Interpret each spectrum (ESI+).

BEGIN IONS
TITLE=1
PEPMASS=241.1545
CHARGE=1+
84.0802 12 C5H10N+ (loss of C7H11NO3)
84.9622 7
128.1090 6
144.1016 5 C7H14NO2+ (loss of C5H7NO)
168.1005 9 C9H14NO2+ (loss of C3H7NO)
196.0967 15 C10H14NO3+ (loss of C2H7N)
241.1545 100 C12H21N2O3+ precursor
END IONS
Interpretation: Composition C12H21N2O3+; not identified further. (p = 0.95). Elutes at 0.7 min.

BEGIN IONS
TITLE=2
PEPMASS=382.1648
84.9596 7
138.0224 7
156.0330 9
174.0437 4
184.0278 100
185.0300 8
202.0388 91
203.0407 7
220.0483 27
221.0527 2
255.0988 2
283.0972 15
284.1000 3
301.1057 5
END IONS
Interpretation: Unassigned. Elutes at 1.3 min.

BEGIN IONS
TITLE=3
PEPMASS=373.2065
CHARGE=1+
70.0646 14 C4H8N+
72.0821 8
84.0807 12 C5H10N+
86.0960 6 C5H12N+
101.0699 5 C4H9N2O+
110.0714 8 C5H8N3+
116.0690 5
129.1020 6 C6H13N2O+
136.0743 6
159.1122 8 C7H15N2O2+
166.0483 7
167.0832 7
185.0938 10
187.1065 100 C8H15N2O3+ (loss of C8H14N2O3)
END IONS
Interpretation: Composition C16H29N4O6+; not identified further. Likely class: Polypeptides. (p = 1.00). Elutes at 3.0 min.

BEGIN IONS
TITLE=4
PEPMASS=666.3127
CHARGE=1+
101.0701 46 C4H9N2O+
147.0759 29 C5H11N2O3+
157.0972 34 C7H13N2O2+
173.0919 24 C7H13N2O3+
205.0999 100
216.0976 38
233.0945 48
242.1492 50 C11H20N3O3+
243.1343 65
260.1607 59
285.1217 25
302.1158 31
320.1258 32
666.3149 28 C26H48N7O11S+ precursor
END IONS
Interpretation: Likely formula C26H47N7O11S ([M+H]+, ion C26H48N7O11S+). Likely class: Carboxylic acids and derivatives. (p = 0.94). Elutes at 3.4 min.

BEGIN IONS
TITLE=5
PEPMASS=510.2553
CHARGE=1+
70.0651 27 C4H8N+
86.0960 55 C5H12N+
116.0700 34 C5H10NO2+
129.1020 27 C6H13N2O+
136.0759 50 C8H10NO+
143.0814 61 C6H11N2O2+
171.0759 38 C7H11N2O3+
182.0809 31 C9H12NO3+
187.1430 54 C9H19N2O2+
188.1019 79 C7H14N3O3+
198.0865 100 C8H12N3O3+
203.1004 31
216.0963 54 C8H14N3O4+
311.1715 28
END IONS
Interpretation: Likely formula C23H35N5O8 ([M+H]+, ion C23H36N5O8+). Likely class: Polypeptides. (p = 0.94). Elutes at 3.4 min.

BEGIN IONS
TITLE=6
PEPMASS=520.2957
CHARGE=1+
129.1007 16
130.0865 22 C6H12NO2+
159.0780 20 C9H9N3+•
159.1125 100 C7H15N2O2+
173.0902 18
175.1065 40 C7H15N2O3+
185.0921 88 C8H13N2O3+
187.1073 42 C8H15N2O3+
203.1022 32 C8H15N2O4+
254.1133 59 C11H16N3O4+
272.1230 85 C11H18N3O5+
273.1296 20 C8H21N2O8+
290.1339 22 C11H20N3O6+
371.1920 17 C16H27N4O6+ (loss of C6H15NO3)
END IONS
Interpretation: Likely formula C22H41N5O9 ([M+H]+, ion C22H42N5O9+). Likely class: Carboxylic acids and derivatives. (p = 0.96). Elutes at 3.5 min.

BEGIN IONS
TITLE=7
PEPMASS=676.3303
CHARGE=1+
130.0639 11 C9H8N+
159.0911 73 C10H11N2+
160.0939 10
173.1270 13 C8H17N2O2+
185.0910 10 C8H13N2O3+
201.1227 19 C9H17N2O3+
203.1021 100 C8H15N2O4+
204.1071 12
274.1181 11 C14H16N3O3+
290.1339 36
369.1914 30
456.2234 11
474.2335 30
676.3331 11 C31H46N7O10+ precursor
END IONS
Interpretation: Likely formula C31H45N7O10 ([M+H]+, ion C31H46N7O10+). Likely class: Polypeptides. (p = 0.99). Elutes at 3.5 min.
Chance of each structure for C31H45N7O10 [M+H]+: CC(C)C(N)C(=O)NC(C(=O)NC(Cc1c[nH]c2ccccc12)C(=O)NC(CO)C(=O)N1CCCC1C(=O)NC(CO)C(=O)O)C(C)O (in silico), p=0.19; something else, p=0.81

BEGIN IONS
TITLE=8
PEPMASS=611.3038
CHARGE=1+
115.0869 21 C5H11N2O+
136.0750 100 C8H10NO+
143.0808 46 C6H11N2O2+
173.0908 11 C7H13N2O3+
212.1024 28 C9H14N3O3+
223.1074 45 C11H15N2O3+
230.1122 19 C9H16N3O4+
233.1295 12
251.1013 15 C12H15N2O4+
281.1234 23
295.1647 30
299.1350 36 C12H19N4O5+
320.1230 24 C15H18N3O5+
452.2135 11 C20H30N5O7+ (loss of C7H13NO3)
END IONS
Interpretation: Likely formula C27H42N6O10 ([M+H]+, ion C27H43N6O10+). Likely class: Polypeptides. (p = 0.95). Elutes at 3.5 min.
Chance of each structure for C27H42N6O10 [M+H]+: CC(C)CC(NC(=O)C(Cc1ccc(O)cc1)NC(=O)C(CO)NC(=O)C(CO)NC(=O)C(C)NC(=O)C(C)N)C(=O)O (in silico), p=0.10; CCC(C)C(NC(=O)C(Cc1ccc(O)cc1)NC(=O)C(CO)NC(=O)C(CO)NC(=O)C(C)NC(=O)C(C)N)C(=O)O (in silico), p=0.05; something else, p=0.85

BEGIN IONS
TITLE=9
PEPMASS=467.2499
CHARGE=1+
86.0955 45 C5H12N+
120.0801 100 C8H10N+
121.0845 13
148.1114 15 C10H14N+
165.1374 18 C10H17N2+
176.1053 58 C9H12N4+•
177.1102 13
186.0904 14 C12H12NO+
187.1430 53 C9H19N2O2+
195.1480 25 C11H19N2O+
219.1334 18 C9H19N2O4+
221.1276 43 C12H17N2O2+
231.1127 32 C13H15N2O2+
249.1223 21 C13H17N2O3+
END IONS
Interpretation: Likely formula C22H34N4O7 ([M+H]+, ion C22H35N4O7+). Likely class: Polypeptides. (p = 0.98). Elutes at 3.5 min.
Chance of each structure for C22H34N4O7 [M+H]+: CC(C)CC(NC(=O)C(NC(=O)C(N)Cc1ccccc1)C(C)O)C(=O)NC(CO)C(=O)O (in silico), p=0.16; CCC(C)C(NC(=O)C(NC(=O)C(N)Cc1ccccc1)C(C)O)C(=O)NC(CO)C(=O)O (in silico), p=0.07; something else, p=0.77

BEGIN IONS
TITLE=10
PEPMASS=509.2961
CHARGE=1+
86.0964 26 C5H12N+
116.0698 6 C5H10NO2+
129.1014 5 C6H13N2O+
136.0763 5
142.1209 7
143.1172 6 C7H15N2O+
165.0533 4
182.0811 5 C9H12NO3+
187.1435 100 C9H19N2O2+
188.1477 10
199.1792 5 C11H23N2O+
215.1370 35
216.1407 6
295.1640 15 C15H23N2O4+
END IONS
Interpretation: Likely formula C25H40N4O7 ([M+H]+, ion C25H41N4O7+). Likely class: Polypeptides. (p = 0.97). Elutes at 3.7 min.
Chance of each structure for C25H40N4O7 [M+H]+: CCC(C)C(NC(=O)C(N)C(C)O)C(=O)NC(CC(C)C)C(=O)NC(Cc1ccc(O)cc1)C(=O)O (in silico), p=0.07; CC(C)CC(NC(=O)C(CC(C)C)NC(=O)C(N)C(C)O)C(=O)NC(Cc1ccc(O)cc1)C(=O)O (in silico), p=0.04; something else, p=0.89

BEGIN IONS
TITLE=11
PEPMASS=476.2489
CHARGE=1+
86.0965 8 C5H12N+
129.1026 7 C6H13N2O+
146.0595 7 C9H8NO+
159.0906 9 C10H11N2+
173.1276 100 C8H17N2O2+
174.1308 6
188.0701 66 C11H10NO2+
189.0716 8
201.1224 28 C9H17N2O3+
205.0954 39
206.1000 7
272.1587 8 C12H22N3O4+
276.1329 27 C14H18N3O3+
373.1856 9 C19H25N4O4+ (loss of C4H9NO2)
END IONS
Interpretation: Likely formula C23H33N5O6 ([M+H]+, ion C23H34N5O6+). Likely class: Polypeptides. (p = 0.98). Elutes at 3.7 min.
Chance of each structure for C23H33N5O6 [M+H]+: CC(C)CC(NC(=O)C(N)CO)C(=O)NC(C)C(=O)NC(Cc1c[nH]c2ccccc12)C(=O)O (in silico), p=0.08; CCC(C)C(NC(=O)C(N)CO)C(=O)NC(C)C(=O)NC(Cc1c[nH]c2ccccc12)C(=O)O (in silico), p=0.03; something else, p=0.89

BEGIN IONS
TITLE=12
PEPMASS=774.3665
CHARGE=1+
136.0752 100 C8H10NO+
207.1126 44 C11H15N2O2+
223.1073 21 C11H15N2O3+
228.0968 22 C9H14N3O4+
235.1072 98 C12H15N2O3+
251.1029 23
295.1659 39
306.1440 50
320.1233 25
375.1671 19
391.1593 22
393.1756 23
462.1967 32
774.3649 54 C36H52N7O12+ precursor
END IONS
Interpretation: Likely formula C36H51N7O12 ([M+H]+, ion C36H52N7O12+). Likely class: Polypeptides. (p = 0.96). Elutes at 3.7 min.
Chance of each structure for C36H51N7O12 [M+H]+: CC(C)CC(NC(=O)C(Cc1ccc(O)cc1)NC(=O)C(CO)NC(=O)C(CO)NC(=O)C(C)NC(=O)C(C)NC(=O)C(N)Cc1ccc(O)cc1)C(=O)O (in silico), p=0.15; something else, p=0.85

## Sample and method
Organism: Acinonyx jubatus
MS platform: maXis
Preparation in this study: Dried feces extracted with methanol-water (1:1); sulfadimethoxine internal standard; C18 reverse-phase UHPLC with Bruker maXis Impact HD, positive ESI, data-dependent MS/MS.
Method: C18 positive ESI maXis
Treatment: diet change to new meat diet
Material: feces
Health: healthy
Time: Pre-transition
Data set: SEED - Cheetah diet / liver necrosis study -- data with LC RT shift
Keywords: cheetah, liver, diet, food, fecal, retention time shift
